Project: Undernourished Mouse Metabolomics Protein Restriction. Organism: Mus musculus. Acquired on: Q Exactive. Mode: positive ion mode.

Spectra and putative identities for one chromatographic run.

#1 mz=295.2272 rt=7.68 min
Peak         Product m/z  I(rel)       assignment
1            53.0389      122          C4H5+
2            55.0545      212          C4H7+
3            67.0543      404          C5H7+
4            69.0699      385          C5H9+
5            79.0542      293          C6H7+
6            81.0335      549          C5H5O+
7            81.0699      406          C6H9+
8            83.0491      145          C5H7O+
9            91.0543      152          C7H7+
10           93.0699      324          C7H9+
11           95.0492      341          C6H7O+
12           95.0855      155          C7H11+
13           105.0700     190          C8H9+
14           107.0856     217          C8H11+
15           109.1013     124          C8H13+
16           133.1012     145          C10H13+
17           151.1118     322          C10H15O+
18           277.2160     1000         C18H29O2+
-> Composition C18H31O3+; not identified further.

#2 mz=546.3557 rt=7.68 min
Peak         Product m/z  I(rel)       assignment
1            60.0810      164          C3H10N+
2            67.0543      45           C5H7+
3            69.0698      33
4            71.0732      80
5            79.0541      35
6            81.0701      38
7            86.0965      503          C5H12N+
8            97.0832      31
9            104.1071     1000         C5H14NO+
10           124.9999     230          C2H6O4P+
11           147.1150     33
12           184.0734     879          C5H15NO4P+
13           364.8226     39
14           413.3028     42           C20H46O6P+
15           424.8142     31
16           473.7558     33
17           528.3450     81           C28H51NO6P+
18           546.3556     441          C28H53NO7P+ precursor
-> lysophosphatidylcholine; LPC 20:3; C28H52NO7P; [M+H]+. The chain is known only by its carbons and double bonds.

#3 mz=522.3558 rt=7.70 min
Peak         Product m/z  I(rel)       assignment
1            60.0811      55           C3H10N+
2            69.0701      15
3            71.0729      12
4            81.0699      12
5            86.0964      328          C5H12N+
6            93.0698      12
7            98.9843      28
8            104.1070     38
9            109.1014     23
10           119.0856     17
11           125.0000     198          C2H6O4P+
12           149.0962     13
13           165.0909     54           C10H13O2+
14           184.0734     1000         C5H15NO4P+
15           205.1230     14
16           441.3354     61           C22H50O6P+
17           488.4706     14
18           522.3550     44           C26H53NO7P+ precursor
-> [M+H]+ of LPC 18:1, C26H52NO7P (rule-based lipid annotation). Double-bond position and branching are not determined.

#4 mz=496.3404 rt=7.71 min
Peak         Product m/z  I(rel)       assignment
1            57.0701      38
2            60.0810      136          C3H10N+
3            71.0729      42
4            71.0856      21
5            81.0699      12
6            86.0964      410          C5H12N+
7            95.0858      18
8            98.9843      26
9            104.1070     1000         C5H14NO+
10           124.9999     213          C2H6O4P+
11           184.0734     878          C5H15NO4P+
12           313.2734     16
13           478.3291     99           C24H49NO6P+
14           496.3396     457          C24H51NO7P+ precursor
-> Level 3: LPC 16:0 | C24H50NO7P | [M+H]+.

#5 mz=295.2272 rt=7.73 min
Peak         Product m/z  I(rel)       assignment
1            55.0545      181          C4H7+
2            67.0543      363          C5H7+
3            69.0699      338          C5H9+
4            79.0542      283          C6H7+
5            81.0335      528          C5H5O+
6            81.0699      356          C6H9+
7            83.0491      128          C5H7O+
8            91.0542      137          C7H7+
9            93.0699      287          C7H9+
10           95.0491      281          C6H7O+
11           95.0856      147          C7H11+
12           105.0699     193          C8H9+
13           107.0856     195          C8H11+
14           133.1012     125          C10H13+
15           147.1168     117          C11H15+
16           151.1118     281          C10H15O+
17           161.1324     165          C12H17+
18           277.2160     1000         C18H29O2+
-> Composition C18H31O3+; not identified further.

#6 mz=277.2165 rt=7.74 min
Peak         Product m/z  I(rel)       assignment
1            55.0546      259          C4H7+
2            67.0544      349          C5H7+
3            69.0699      350          C5H9+
4            79.0541      373          C6H7+
5            81.0336      441          C5H5O+
6            81.0699      442          C6H9+
7            91.0542      256          C7H7+
8            93.0700      664          C7H9+
9            95.0492      176          C6H7O+
10           95.0857      230          C7H11+
11           105.0700     238          C8H9+
12           107.0855     368          C8H11+
13           119.0860     148          C9H11+
14           121.1013     179          C9H13+
15           133.1013     150          C10H13+
16           135.1165     160          C10H15+
17           147.1167     182          C11H15+
18           277.2162     1000         C18H29O2+ precursor
-> Composition C18H29O2+; not identified further.

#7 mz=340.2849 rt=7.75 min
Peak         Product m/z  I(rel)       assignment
1            55.0546      55           C4H7+
2            57.0702      96           C4H9+
3            67.0543      70           C5H7+
4            69.0699      97           C5H9+
5            79.0543      62           C6H7+
6            81.0335      107          C5H5O+
7            81.0700      87           C6H9+
8            83.0856      53           C6H11+
9            93.0701      82           C7H9+
10           95.0491      119          C6H7O+
11           95.0854      57           C7H11+
12           105.0701     58           C8H9+
13           107.0858     70           C8H11+
14           147.1170     77           C11H15+
15           151.1119     89           C10H15O+
16           161.1325     54           C12H17+
17           277.2160     1000         C18H29O2+
18           295.2257     193          C18H31O3+
-> Composition C20H38NO3+; not identified further.

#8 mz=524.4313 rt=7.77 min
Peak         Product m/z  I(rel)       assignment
1            55.0544      48           C4H7+
2            57.0701      64           C4H9+
3            69.0700      123          C5H9+
4            81.0699      153          C6H9+
5            93.0699      56           C7H9+
6            95.0855      153          C7H11+
7            109.1014     109          C8H13+
8            135.0218     45
9            137.0962     60           C9H13O+
10           137.1328     41           C10H17+
11           149.0960     154          C10H13O+
12           165.0910     1000         C10H13O2+
13           184.0737     101          C9H12O4+•
14           205.1218     134          C13H17O2+
15           424.1852     46
16           425.3412     235          C29H45O2+
17           443.3506     262          C29H47O3+
18           463.0954     59
-> Composition C31H58NO5+; not identified further.

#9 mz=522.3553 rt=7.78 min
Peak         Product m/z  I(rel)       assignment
1            60.0810      151          C3H10N+
2            67.0542      27
3            69.0700      46           C5H9+
4            71.0729      46
5            81.0695      43           C6H9+
6            83.0854      32
7            86.0964      521          C5H12N+
8            95.0856      19
9            98.9846      37
10           104.1071     920          C5H14NO+
11           107.0857     29
12           125.0000     280          C2H6O4P+
13           149.0959     48           C10H13O+
14           165.0904     31
15           184.0734     1000         C5H15NO4P+
16           441.3352     35
17           504.3456     72           C26H51NO6P+
18           522.3558     314          C26H53NO7P+ precursor
-> [M+H]+ of LPC 18:1, C26H52NO7P (rule-based lipid annotation).

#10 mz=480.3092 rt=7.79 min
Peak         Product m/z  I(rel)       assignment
1            55.0546      177          C4H7+
2            57.0700      106          C4H9+
3            62.0601      304          C2H8NO+
4            67.0544      151          C5H7+
5            69.0699      365          C5H9+
6            81.0697      249          C6H9+
7            83.0856      172          C6H11+
8            93.0698      120          C7H9+
9            95.0855      242          C7H11+
10           97.1013      124          C7H13+
11           109.1013     162          C8H13+
12           121.1018     91           C9H13+
13           135.1172     83           C10H15+
14           149.0965     99           C10H13O+
15           165.0912     512          C10H13O2+
16           166.0948     101
17           308.2956     117          C20H38NO+
18           339.2889     1000         C21H39O3+
-> Fragments are those of a lysophosphatidylethanolamine. Mass fits LPE 18:1, C23H46NO7P, as [M+H]+.

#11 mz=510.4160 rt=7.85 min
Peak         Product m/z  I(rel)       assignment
1            69.0701      39
2            81.0698      69           C6H9+
3            86.0964      72
4            93.0700      50           C7H9+
5            95.0857      84           C7H11+
6            104.1075     36
7            107.0857     36
8            123.0807     40           C8H11O+
9            123.1168     44           C9H15+
10           124.9999     40
11           149.0962     1000         C10H13O+
12           151.0757     349          C9H11O2+
13           177.0910     73           C11H13O2+
14           184.0733     236          C9H12O4+•
15           191.1069     228          C12H15O2+
16           205.1227     121          C13H17O2+
17           411.3641     243          C29H47O+
18           429.3305     136
-> The ion is best explained as C30H56NO5+.

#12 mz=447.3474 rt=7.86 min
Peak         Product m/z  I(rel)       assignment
1            55.0545      62           C4H7+
2            67.0544      83           C5H7+
3            69.0700      56           C5H9+
4            81.0699      172          C6H9+
5            93.0703      68           C7H9+
6            95.0855      204          C7H11+
7            105.0699     59           C8H9+
8            109.1012     78           C8H13+
9            121.1011     73           C9H13+
10           123.0804     88           C8H11O+
11           135.0807     80           C9H11O+
12           149.0962     1000         C10H13O+
13           151.0755     978          C9H11O2+
14           167.0704     101          C9H11O3+
15           177.0911     242          C11H13O2+
16           191.1068     434          C12H15O2+
17           205.1225     206          C13H17O2+
18           219.1385     52           C14H19O2+
-> Composition C28H47O4+; not identified further.

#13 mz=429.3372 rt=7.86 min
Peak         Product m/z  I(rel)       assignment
1            67.0544      39
2            69.0700      45           C5H9+
3            81.0697      94           C6H9+
4            83.0858      22
5            93.0699      46           C7H9+
6            95.0857      89           C7H11+
7            105.0698     22
8            107.0860     26
9            109.1013     50           C8H13+
10           121.1014     51           C9H13+
11           123.1167     24
12           135.0804     42           C9H11O+
13           149.0963     1000         C10H13O+
14           151.0755     345          C9H11O2+
15           177.0909     205          C11H13O2+
16           191.1070     196          C12H15O2+
17           205.1228     117          C13H17O2+
18           429.3329     69           C28H45O3+ precursor
-> Composition C28H45O3+; not identified further. Likely class: Prenol lipids.

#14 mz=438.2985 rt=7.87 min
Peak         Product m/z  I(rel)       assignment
1            55.0546      99
2            56.0498      71
3            57.0701      51
4            58.0655      50
5            67.0543      41
6            69.0700      112
7            81.0698      44           C6H9+
8            83.0856      60           C6H11+
9            84.0808      239          C5H10N+
10           95.0855      46           C7H11+
11           98.9842      94           H4O4P+
12           142.0265     42           C2H9NO4P+
13           155.0107     91           C3H8O5P+
14           266.2841     1000         C18H36N+
15           284.2950     531          C18H38NO+
16           364.2596     55
17           420.2871     396          C21H43NO5P+
18           438.2975     780          C21H45NO6P+ precursor
-> Tentative: LPE O-16:1 (C21H44NO6P, [M+H]+).

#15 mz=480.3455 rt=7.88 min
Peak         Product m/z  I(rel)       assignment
1            55.0546      20
2            57.0337      30
3            57.0701      22
4            60.0810      144          C3H10N+
5            62.0602      35           C2H8NO+
6            69.0700      42           C5H9+
7            71.0730      77
8            86.0965      635          C5H12N+
9            95.0858      24
10           98.9843      60           H4O4P+
11           104.1071     839          C5H14NO+
12           125.0000     487          C2H6O4P+
13           165.0910     36           C10H13O2+
14           181.0262     127          C5H10O5P+
15           184.0735     311          C5H15NO4P+
16           240.0990     73           C8H19NO5P+
17           339.2895     103          C21H39O3+
18           480.3449     1000         C24H51NO6P+ precursor
-> Composition C24H51NO6P+; not identified further.

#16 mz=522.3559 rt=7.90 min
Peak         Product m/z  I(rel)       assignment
1            60.0809      147          C3H10N+
2            69.0701      37
3            71.0728      49
4            81.0700      84           C6H9+
5            86.0965      426          C5H12N+
6            88.0393      53           C3H6NO2+
7            95.0855      81           C7H11+
8            98.9843      50           H4O4P+
9            104.1071     1000         C5H14NO+
10           106.0496     36
11           109.1012     48           C8H13+
12           124.9999     256          C2H6O4P+
13           165.0911     70           C10H13O2+
14           184.0735     837          C5H15NO4P+
15           337.2734     88           C21H37O3+
16           441.3383     48
17           504.3461     68           C26H51NO6P+
18           522.3541     473          C26H53NO7P+ precursor
-> Level 3: LPC 18:1 | C26H52NO7P | [M+H]+. Double-bond position and branching are not determined.

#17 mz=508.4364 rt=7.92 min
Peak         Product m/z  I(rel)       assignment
1            69.0696      49           C5H9+
2            81.0698      56           C6H9+
3            95.0854      94           C7H11+
4            147.9094     56
5            149.0963     1000         C10H13O+
6            165.0912     162          C10H13O2+
7            182.1367     62
8            258.2873     62
9            427.3587     264          C29H47O2+
10           503.0729     53
-> Composition C31H58NO4+; not identified further. Likely class: Prenol lipids.

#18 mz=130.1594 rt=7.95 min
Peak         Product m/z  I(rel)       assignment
1            57.0701      73           C4H9+
2            70.0650      18
3            74.0238      30
4            74.0965      125          C4H12N+
5            77.9988      108
6            84.0808      22
7            85.0651      14
8            86.0066      21
9            86.0963      20           C5H12N+
10           87.0041      471
11           88.0758      11
12           88.1122      487          C5H14N+
13           90.9384      10
14           96.0093      41
15           113.9638     106
16           127.9283     12
17           130.1592     1000         C8H20N+ precursor
-> Composition C8H20N+; not identified further. Possibly formed in the source.

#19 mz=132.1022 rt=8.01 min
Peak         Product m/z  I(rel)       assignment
1            69.0699      65           C5H9+
2            72.0808      25
3            78.9990      27
4            79.9968      27
5            80.0404      15
6            86.0965      1000         C5H12N+
7            88.0043      473
8            89.0019      244
9            97.0096      217
10           98.0073      79
11           111.0197     27
12           115.9642     54
13           116.9719     36
14           117.9600     34
15           128.0847     17
16           132.1017     30           C6H14NO2+ precursor
-> C6H14NO2+; most likely C6H13NO2 as [M+H]+. No structure assigned. Likely class: Carboxylic acids and derivatives.
Ranked candidates for C6H13NO2 [M+H]+: 13% Leucine, CC(C)CC(N)C(=O)O | 6% Isoleucine, CCC(C)C(N)C(=O)O | 4% Norleucine, CCCCC(N)C(=O)O | 77% none of these

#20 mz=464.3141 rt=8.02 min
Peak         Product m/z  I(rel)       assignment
1            55.0545      175          C4H7+
2            56.0498      81           C3H6N+
3            67.0544      171          C5H7+
4            69.0699      103          C5H9+
5            70.0653      70           C4H8N+
6            81.0701      226          C6H9+
7            83.0855      93           C6H11+
8            84.0809      225          C5H10N+
9            95.0855      121          C7H11+
10           98.9841      163          H4O4P+
11           109.1015     86           C8H13+
12           155.0105     74           C3H8O5P+
13           165.0547     85           C9H9O3+
14           165.0912     163          C10H13O2+
15           292.2999     809          C20H38N+
16           310.3101     635          C20H40NO+
17           446.3025     467          C23H45NO5P+
18           464.3132     1000         C23H47NO6P+ precursor
-> C23H47NO6P+; most likely C23H46NO6P as [M+H]+. No structure assigned. Likely class: Glycerophospholipids.
Ranked candidates for C23H46NO6P [M+H]+: 13% CCCCCC=CCC=CCCCCCCCCNCCOP(=O)(O)OCC(O)CO (in silico) | 87% none of these

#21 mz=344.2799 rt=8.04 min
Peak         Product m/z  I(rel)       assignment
1            55.0545      119          C4H7+
2            57.0701      79           C4H9+
3            67.0544      74           C5H7+
4            69.0699      186          C5H9+
5            76.0393      1000         C2H6NO2+
6            79.0545      39
7            81.0699      98           C6H9+
8            83.0855      150          C6H11+
9            93.0700      89           C7H9+
10           95.0855      120          C7H11+
11           97.1012      130          C7H13+
12           109.1013     79           C8H13+
13           121.1013     92           C9H13+
14           135.1172     70           C10H15+
15           159.2058     36
16           233.2258     53           C17H29+
17           326.2683     373          C19H36NO3+
18           344.2785     78           C19H38NO4+ precursor
-> Composition C19H38NO4+; not identified further.

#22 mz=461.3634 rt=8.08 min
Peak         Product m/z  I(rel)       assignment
1            55.0544      59           C4H7+
2            67.0544      98           C5H7+
3            69.0700      104          C5H9+
4            81.0699      209          C6H9+
5            83.0856      55           C6H11+
6            95.0855      165          C7H11+
7            109.1013     110          C8H13+
8            119.0857     37
9            123.1168     43           C9H15+
10           137.0958     88           C9H13O+
11           149.0961     124          C10H13O+
12           163.1117     83           C11H15O+
13           165.0911     1000         C10H13O2+
14           177.0911     71           C11H13O2+
15           191.1069     51           C12H15O2+
16           205.1220     91           C13H17O2+
17           425.3414     51           C29H45O2+
18           443.3502     132
-> Composition C29H49O4+; not identified further. Likely class: Prenol lipids.

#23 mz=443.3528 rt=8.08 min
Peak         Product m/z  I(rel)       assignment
1            55.0545      61           C4H7+
2            57.0701      45           C4H9+
3            67.0544      79           C5H7+
4            69.0701      114          C5H9+
5            81.0699      223          C6H9+
6            83.0856      58           C6H11+
7            95.0856      213          C7H11+
8            109.1013     155          C8H13+
9            121.1010     52           C9H13+
10           123.1168     85           C9H15+
11           137.0960     86           C9H13O+
12           149.0963     127          C10H13O+
13           163.1119     85           C11H15O+
14           165.0911     1000         C10H13O2+
15           177.0911     59           C11H13O2+
16           191.1067     59           C12H15O2+
17           205.1226     79           C13H17O2+
18           443.3513     205          C29H47O3+ precursor
-> Composition C29H47O3+; not identified further.

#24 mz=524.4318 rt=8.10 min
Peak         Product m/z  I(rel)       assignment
1            55.0545      36
2            67.0543      61           C5H7+
3            69.0699      61           C5H9+
4            81.0699      185          C6H9+
5            95.0857      132          C7H11+
6            109.1013     90           C8H13+
7            123.1169     42           C9H15+
8            137.0960     48           C9H13O+
9            137.1325     40           C10H17+
10           149.0960     93           C10H13O+
11           163.1118     85           C11H15O+
12           165.0911     1000         C10H13O2+
13           177.0910     77           C11H13O2+
14           191.1065     53           C12H15O2+
15           205.1221     117          C13H17O2+
16           425.3412     105          C29H45O2+
17           443.3516     713          C29H47O3+
18           461.3613     37
-> Composition C31H58NO5+; not identified further.

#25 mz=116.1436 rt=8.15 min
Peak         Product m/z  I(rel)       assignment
1            55.0543      9
2            57.0701      11
3            60.0446      14
4            70.0653      39
5            71.0857      7
6            72.0808      27           C4H10N+
7            74.0965      449          C4H12N+
8            78.0496      7
9            81.0695      9
10           98.0965      107
11           100.1119     17
12           116.1435     1000         C7H18N+ precursor
-> C7H18N+; most likely C7H17N as [M+H]+. No structure assigned.
Ranked candidates for C7H17N [M+H]+: 10% N,N-diethylpropan-2-amine, CCN(CC)C(C)C | 6% CCCN(CC)CC | 84% none of these

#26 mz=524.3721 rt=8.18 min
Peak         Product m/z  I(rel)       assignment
1            55.0545      21
2            60.0810      64           C3H10N+
3            67.0542      18
4            81.0698      43           C6H9+
5            86.0964      307          C5H12N+
6            95.0854      29
7            98.9842      26
8            104.1071     25
9            119.0861     19
10           124.9999     141          C2H6O4P+
11           149.0963     18
12           165.0912     203          C10H13O2+
13           184.0735     1000         C5H15NO4P+
14           205.1223     25
15           387.2888     116          C25H39O3+
16           425.3408     45           C22H50O5P+
17           443.3533     66
18           524.3705     58           C26H55NO7P+ precursor
-> Lipid: LPC 18:0 (C26H54NO7P, [M+H]+).

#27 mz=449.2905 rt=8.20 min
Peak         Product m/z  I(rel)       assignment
1            89.0386      41           C7H5+
2            117.0336     138          C8H5O+
3            134.0363     12
4            145.0285     392          C9H5O2+
5            149.0597     47           C9H9O2+
6            177.0547     1000         C10H9O3+
-> C26H41O6+; most likely C26H40O6 as [M+H]+. No structure assigned. Likely class: Cinnamic acids and derivatives.
Ranked candidates for C26H40O6 [M+H]+: 48% 16-feruloyloxypalmitic acid, COc1cc(C=CC(=O)OCCCCCCCCCCCCCCCC(=O)O)ccc1O | 3% COC(=O)CCCCCCCCCCCCCCOC(=O)C=Cc1ccc(O)c(OC)c1 (in silico) | 49% none of these

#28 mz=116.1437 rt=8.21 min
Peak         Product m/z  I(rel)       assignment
1            55.0545      6
2            56.0498      8
3            58.0654      11
4            60.0448      9
5            61.9914      6
6            63.9514      6
7            70.0651      33
8            71.0858      8
9            72.0808      22           C4H10N+
10           74.0965      384          C4H12N+
11           81.0698      12
12           86.0970      8
13           98.0966      105
14           100.1122     23           C6H14N+
15           116.1435     1000         C7H18N+ precursor
-> C7H18N+; most likely C7H17N as [M+H]+. No structure assigned. Likely class: Organonitrogen compounds.
Ranked candidates for C7H17N [M+H]+: 10% N,N-diethylpropan-2-amine, CCN(CC)C(C)C | 6% CCCN(CC)CC | 84% none of these

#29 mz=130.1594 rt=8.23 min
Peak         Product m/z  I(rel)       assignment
1            57.0701      89           C4H9+
2            74.0237      16
3            74.0964      89           C4H12N+
4            77.9988      99
5            80.0104      8
6            84.0809      22
7            86.0062      18
8            86.0964      15
9            87.0041      326
10           88.1121      374          C5H14N+
11           91.9611      8
12           96.0095      20
13           97.8853      8
14           113.9638     59
15           130.1592     1000         C8H20N+ precursor
-> Composition C8H20N+; not identified further. Possibly formed in the source.
